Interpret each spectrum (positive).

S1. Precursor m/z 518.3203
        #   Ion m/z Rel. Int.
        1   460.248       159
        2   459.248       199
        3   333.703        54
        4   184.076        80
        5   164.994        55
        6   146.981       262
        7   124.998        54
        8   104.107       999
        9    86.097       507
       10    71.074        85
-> Level 3: C24H50NO7P | [M+Na]+ | LPC 16:0 or isomer. (lysophosphatidylcholine). Retention time: 2.3 min.
Fragment ions: 459.248 = C21H41NaO7P+ | 184.076 = C12H10NO+ | 146.981 = C2H5NaO4P+ | 104.107 = C5H14NO+ | 86.097 = C5H12N+

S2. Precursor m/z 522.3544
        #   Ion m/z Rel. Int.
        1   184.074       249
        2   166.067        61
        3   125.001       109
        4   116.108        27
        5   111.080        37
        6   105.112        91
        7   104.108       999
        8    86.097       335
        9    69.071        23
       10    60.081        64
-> The ion is C26H53NO7P+. Confidence 1.00. Retention time: 2.6 min.
Fragment ions: 184.074 = C5H15NO4P+ | 104.108 = C5H14NO+ | 86.097 = C5H12N+ | 60.081 = C3H10N+

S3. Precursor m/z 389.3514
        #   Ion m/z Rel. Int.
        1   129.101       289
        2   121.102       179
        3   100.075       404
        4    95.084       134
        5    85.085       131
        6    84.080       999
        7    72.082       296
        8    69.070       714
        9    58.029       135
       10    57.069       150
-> The ion is C25H45N2O+. Confidence 0.94. Retention time: 2.9 min.
Fragment ions: 121.102 = C9H13+ | 100.075 = C5H10NO+ | 95.084 = C7H11+ | 84.080 = C5H10N+ | 72.082 = C4H10N+ | 69.070 = C5H9+ | 58.029 = C2H4NO+ | 57.069 = C4H9+

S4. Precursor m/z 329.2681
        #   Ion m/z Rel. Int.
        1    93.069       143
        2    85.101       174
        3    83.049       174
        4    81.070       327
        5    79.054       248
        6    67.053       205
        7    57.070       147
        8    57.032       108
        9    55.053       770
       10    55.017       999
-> Likely formula C19H36O4 ([M+H]+, ion C19H37O4+). Confidence 0.93. Retention time: 3.1 min.
Fragment ions: 93.069 = C7H9+ | 85.101 = C6H13+ | 83.049 = C5H7O+ | 81.070 = C6H9+ | 79.054 = C6H7+ | 67.053 = C5H7+ | 57.070 = C4H9+ | 57.032 = C3H5O+ | 55.053 = C4H7+ | 55.017 = C3H3O+

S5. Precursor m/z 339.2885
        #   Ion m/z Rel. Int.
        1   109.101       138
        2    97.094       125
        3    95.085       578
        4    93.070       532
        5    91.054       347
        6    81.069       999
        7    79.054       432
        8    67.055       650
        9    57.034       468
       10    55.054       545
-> The ion is C21H39O3+. Confidence 0.97. Retention time: 3.1 min.
Fragment ions: 109.101 = C8H13+ | 95.085 = C7H11+ | 93.070 = C7H9+ | 91.054 = C7H7+ | 81.069 = C6H9+ | 79.054 = C6H7+ | 67.055 = C5H7+ | 57.034 = C3H5O+ | 55.054 = C4H7+

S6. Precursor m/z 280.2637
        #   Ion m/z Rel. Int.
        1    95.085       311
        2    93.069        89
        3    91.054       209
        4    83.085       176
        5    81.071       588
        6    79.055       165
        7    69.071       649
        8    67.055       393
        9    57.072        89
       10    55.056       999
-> The ion is C18H34NO+. Confidence 1.00. Retention time: 3.3 min.
Fragment ions: 95.085 = C7H11+ | 93.069 = C7H9+ | 91.054 = C7H7+ | 83.085 = C6H11+ | 81.071 = C6H9+ | 79.055 = C6H7+ | 69.071 = C5H9+ | 67.055 = C5H7+ | 55.056 = C4H7+

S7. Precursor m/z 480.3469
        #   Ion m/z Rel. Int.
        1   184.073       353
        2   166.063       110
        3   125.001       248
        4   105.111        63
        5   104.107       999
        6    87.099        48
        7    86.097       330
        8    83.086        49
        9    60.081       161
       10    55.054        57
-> The ion is C24H51NO6P+. Likely class: Glycerophospholipids. Confidence 1.00. Retention time: 3.3 min.
Fragment ions: 184.073 = C5H15NO4P+ | 104.107 = C5H14NO+ | 86.097 = C5H12N+ | 83.086 = C6H11+ | 60.081 = C3H10N+ | 55.054 = C4H7+

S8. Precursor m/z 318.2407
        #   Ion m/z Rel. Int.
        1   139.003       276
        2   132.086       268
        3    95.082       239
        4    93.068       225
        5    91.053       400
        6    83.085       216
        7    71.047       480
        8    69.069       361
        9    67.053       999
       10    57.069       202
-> The ion is C18H33NNaO2+. This ion alone may not settle the call. Confidence 0.96. Retention time: 3.4 min.
Fragment ions: 83.085 = C6H11+ | 69.069 = C5H9+ | 57.069 = C4H9+

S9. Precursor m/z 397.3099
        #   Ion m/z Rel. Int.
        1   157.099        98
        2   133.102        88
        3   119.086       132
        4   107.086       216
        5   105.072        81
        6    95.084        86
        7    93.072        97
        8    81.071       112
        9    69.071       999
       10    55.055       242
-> The ion is C27H41O2+. Likely class: Steroids and steroid derivatives. Confidence 1.00. Retention time: 3.8 min.
Fragment ions: 133.102 = C10H13+ | 119.086 = C9H11+ | 107.086 = C8H11+ | 95.084 = C7H11+ | 81.071 = C6H9+ | 69.071 = C5H9+ | 55.055 = C4H7+

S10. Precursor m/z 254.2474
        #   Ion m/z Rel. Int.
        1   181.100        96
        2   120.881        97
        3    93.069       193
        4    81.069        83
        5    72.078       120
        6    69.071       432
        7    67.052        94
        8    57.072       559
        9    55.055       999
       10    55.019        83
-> The ion is C16H32NO+. Confidence 1.00. Retention time: 3.8 min.
Fragment ions: 93.069 = C7H9+ | 81.069 = C6H9+ | 69.071 = C5H9+ | 55.055 = C4H7+ | 55.019 = C3H3O+

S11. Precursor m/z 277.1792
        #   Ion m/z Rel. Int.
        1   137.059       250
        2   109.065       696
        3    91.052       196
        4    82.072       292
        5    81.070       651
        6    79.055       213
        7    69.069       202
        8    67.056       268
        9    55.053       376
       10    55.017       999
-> The ion is C17H25O3+. Confidence 0.95. Retention time: 3.9 min.
Fragment ions: 137.059 = C8H9O2+ | 109.065 = C7H9O+ | 81.070 = C6H9+ | 79.055 = C6H7+ | 69.069 = C5H9+ | 55.053 = C4H7+ | 55.017 = C3H3O+

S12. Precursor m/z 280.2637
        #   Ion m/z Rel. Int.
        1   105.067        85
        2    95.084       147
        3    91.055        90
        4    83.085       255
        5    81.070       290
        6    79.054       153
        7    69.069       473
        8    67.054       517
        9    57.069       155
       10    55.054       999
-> The ion is C18H34NO+. Confidence 1.00. Retention time: 3.9 min.
Fragment ions: 95.084 = C7H11+ | 91.055 = C7H7+ | 83.085 = C6H11+ | 81.070 = C6H9+ | 79.054 = C6H7+ | 69.069 = C5H9+ | 67.054 = C5H7+ | 57.069 = C4H9+ | 55.054 = C4H7+

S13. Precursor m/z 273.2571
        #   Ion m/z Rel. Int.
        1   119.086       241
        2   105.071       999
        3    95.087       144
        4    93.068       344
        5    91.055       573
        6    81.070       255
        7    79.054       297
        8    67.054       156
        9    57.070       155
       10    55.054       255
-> The ion is C20H33+. Confidence 0.99. Retention time: 3.9 min.
Fragment ions: 119.086 = C9H11+ | 105.071 = C8H9+ | 95.087 = C7H11+ | 91.055 = C7H7+ | 81.070 = C6H9+ | 79.054 = C6H7+ | 67.054 = C5H7+ | 57.070 = C4H9+ | 55.054 = C4H7+

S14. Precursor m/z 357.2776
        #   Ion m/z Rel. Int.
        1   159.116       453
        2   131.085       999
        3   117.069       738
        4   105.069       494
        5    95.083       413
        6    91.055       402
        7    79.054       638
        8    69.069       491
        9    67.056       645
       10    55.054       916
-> Tentative composition C24H37O2+. Confidence 0.56. Retention time: 4.0 min.
Fragment ions: 159.116 = C12H15+ | 131.085 = C10H11+ | 117.069 = C9H9+ | 105.069 = C8H9+ | 91.055 = C7H7+ | 79.054 = C6H7+ | 69.069 = C5H9+ | 67.056 = C5H7+ | 55.054 = C4H7+

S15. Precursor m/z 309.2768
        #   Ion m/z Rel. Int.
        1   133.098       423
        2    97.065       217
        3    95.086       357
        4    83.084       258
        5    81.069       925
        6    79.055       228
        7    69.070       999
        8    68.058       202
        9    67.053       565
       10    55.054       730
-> The ion is C20H37O2+. Confidence 0.98. Retention time: 4.0 min.
Fragment ions: 97.065 = C6H9O+ | 95.086 = C7H11+ | 83.084 = C6H11+ | 81.069 = C6H9+ | 79.055 = C6H7+ | 69.070 = C5H9+ | 67.053 = C5H7+ | 55.054 = C4H7+

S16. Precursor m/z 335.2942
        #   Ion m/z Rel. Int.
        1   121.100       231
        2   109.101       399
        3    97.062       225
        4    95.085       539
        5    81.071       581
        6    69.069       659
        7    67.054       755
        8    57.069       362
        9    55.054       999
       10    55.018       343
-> The ion is C22H39O2+. Confidence 0.99. Retention time: 4.1 min.
Fragment ions: 121.100 = C9H13+ | 109.101 = C8H13+ | 95.085 = C7H11+ | 81.071 = C6H9+ | 69.069 = C5H9+ | 67.054 = C5H7+ | 57.069 = C4H9+ | 55.054 = C4H7+ | 55.018 = C3H3O+

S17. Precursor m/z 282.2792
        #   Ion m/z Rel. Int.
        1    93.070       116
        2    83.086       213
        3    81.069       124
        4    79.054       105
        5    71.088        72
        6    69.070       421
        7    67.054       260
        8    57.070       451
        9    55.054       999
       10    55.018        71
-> The ion is C18H36NO+. Likely class: Fatty Acyls. Confidence 1.00. Retention time: 4.2 min.
Fragment ions: 93.070 = C7H9+ | 83.086 = C6H11+ | 81.069 = C6H9+ | 79.054 = C6H7+ | 69.070 = C5H9+ | 67.054 = C5H7+ | 57.070 = C4H9+ | 55.054 = C4H7+ | 55.018 = C3H3O+

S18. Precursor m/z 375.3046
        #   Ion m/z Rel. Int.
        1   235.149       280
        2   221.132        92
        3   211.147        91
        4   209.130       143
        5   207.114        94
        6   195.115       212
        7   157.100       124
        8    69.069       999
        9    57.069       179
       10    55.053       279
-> The ion is C28H39+. Confidence 1.00. Retention time: 4.3 min.
Fragment ions: 235.149 = C18H19+ | 221.132 = C17H17+ | 211.147 = C16H19+ | 157.100 = C12H13+ | 69.069 = C5H9+ | 57.069 = C4H9+ | 55.053 = C4H7+

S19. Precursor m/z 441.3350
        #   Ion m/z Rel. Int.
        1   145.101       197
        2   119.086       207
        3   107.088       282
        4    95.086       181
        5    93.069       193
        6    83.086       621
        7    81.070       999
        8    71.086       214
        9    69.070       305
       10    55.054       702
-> Likely formula C29H44O3 ([M+H]+, ion C29H45O3+). Likely class: Steroids and steroid derivatives. Confidence 0.84. Retention time: 4.4 min.
Fragment ions: 145.101 = C11H13+ | 119.086 = C9H11+ | 95.086 = C7H11+ | 93.069 = C7H9+ | 83.086 = C6H11+ | 81.070 = C6H9+ | 71.086 = C5H11+ | 69.070 = C5H9+ | 55.054 = C4H7+

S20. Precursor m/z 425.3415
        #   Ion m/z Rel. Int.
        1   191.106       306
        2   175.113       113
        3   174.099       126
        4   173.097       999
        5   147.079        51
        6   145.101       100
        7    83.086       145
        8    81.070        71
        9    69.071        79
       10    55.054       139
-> Likely formula C29H44O2 ([M+H]+, ion C29H45O2+). Likely class: Steroids and steroid derivatives. Confidence 0.76. Retention time: 4.5 min.
Fragment ions: 191.106 = C12H15O2+ | 175.113 = C12H15O+ | 173.097 = C12H13O+ | 147.079 = C10H11O+ | 145.101 = C11H13+ | 83.086 = C6H11+ | 81.070 = C6H9+ | 69.071 = C5H9+ | 55.054 = C4H7+
Structure candidates for C29H44O2 [M+H]+, most likely first: CC(C)C(C)C1CC1C(C)C1CCC2C3=C(CCC21C)C1(C)CCC(O)CC1=CC3=O (in silico): 0.08 | CCC(C=CC(C)C1CCC2C3=C(CCC21C)C1(C)CCC(O)CC1=CC3=O)C(C)C: 0.08 | CC(CCC(C)C1CCC2C3=C(CCC21C)C1(C)CCC(O)CC1=CC3=O)C1CC1C: 0.06 | something else: 0.78

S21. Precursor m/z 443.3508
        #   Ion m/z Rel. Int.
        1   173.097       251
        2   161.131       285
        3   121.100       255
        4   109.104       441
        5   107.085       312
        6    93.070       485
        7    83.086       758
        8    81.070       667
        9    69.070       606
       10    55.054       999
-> Tentative composition C29H47O3+. Confidence 0.83. Retention time: 4.5 min.
Fragment ions: 173.097 = C12H13O+ | 121.100 = C9H13+ | 107.085 = C8H11+ | 93.070 = C7H9+ | 83.086 = C6H11+ | 81.070 = C6H9+ | 69.070 = C5H9+ | 55.054 = C4H7+

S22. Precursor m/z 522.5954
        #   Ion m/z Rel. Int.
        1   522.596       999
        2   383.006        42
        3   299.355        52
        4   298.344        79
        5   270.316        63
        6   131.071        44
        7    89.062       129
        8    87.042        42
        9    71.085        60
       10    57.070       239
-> The ion is C36H76N+. Likely class: Organonitrogen compounds. Confidence 0.97. Retention time: 5.4 min.
Fragment ions: 522.596 = precursor | 298.344 = C20H44N+ | 270.316 = C18H40N+ | 71.085 = C5H11+ | 57.070 = C4H9+
Structure candidates for C36H75N [M+H]+, most likely first: N,N-Didodecyl-1-dodecanamine, CCCCCCCCCCCCN(CCCCCCCCCCCC)CCCCCCCCCCCC: 0.35 | 16-methyl-N-(16-methylheptadecyl)heptadecan-1-amine, CC(C)CCCCCCCCCCCCCCCNCCCCCCCCCCCCCCCC(C)C: 0.07 | something else: 0.58

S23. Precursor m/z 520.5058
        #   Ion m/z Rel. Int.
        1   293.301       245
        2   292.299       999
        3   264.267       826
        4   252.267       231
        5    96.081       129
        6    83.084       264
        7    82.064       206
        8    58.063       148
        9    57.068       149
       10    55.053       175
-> Fragments are those of a ceramide. Mass fits Cer 34:1;O2, C34H67NO3, as [M+H-H2O]+. Only the total of carbons and double bonds is known. Retention time: 5.5 min.
Fragment ions: 292.299 = C20H38N+ | 264.267 = C18H34N+ | 252.267 = C17H34N+ | 96.081 = C6H10N+ | 82.064 = C5H8N+ | 57.068 = C4H9+ | 55.053 = C4H7+

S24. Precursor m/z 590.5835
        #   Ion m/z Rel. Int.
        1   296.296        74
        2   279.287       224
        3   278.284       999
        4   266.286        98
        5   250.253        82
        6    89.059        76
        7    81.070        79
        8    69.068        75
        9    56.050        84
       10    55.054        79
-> Likely formula C39H77NO3 ([M+H-H2O]+, ion C39H76NO2+). Likely class: Sphingolipids. Confidence 0.92. Retention time: 5.5 min.
Fragment ions: 296.296 = C19H38NO+ | 278.284 = C19H36N+ | 266.286 = C18H36N+ | 250.253 = C17H32N+ | 81.070 = C6H9+ | 69.068 = C5H9+ | 56.050 = C3H6N+ | 55.054 = C4H7+

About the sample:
Source given for the study: Marine sponges, algae and tunicates
Study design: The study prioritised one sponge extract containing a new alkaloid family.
Preparation in this study: Ethanol extracts partitioned with n-BuOH, analysed by UPLC-QTOF-MS/MS (Agilent 6545); pure compounds run as authentic standards.
Material: marine sponge n-BuOH extract
Extract: n-BuOH partition of EtOH extract
Method: UPLC-QTOF MS/MS, Agilent 6545
Dataset: Marine Specimens Lab
Repository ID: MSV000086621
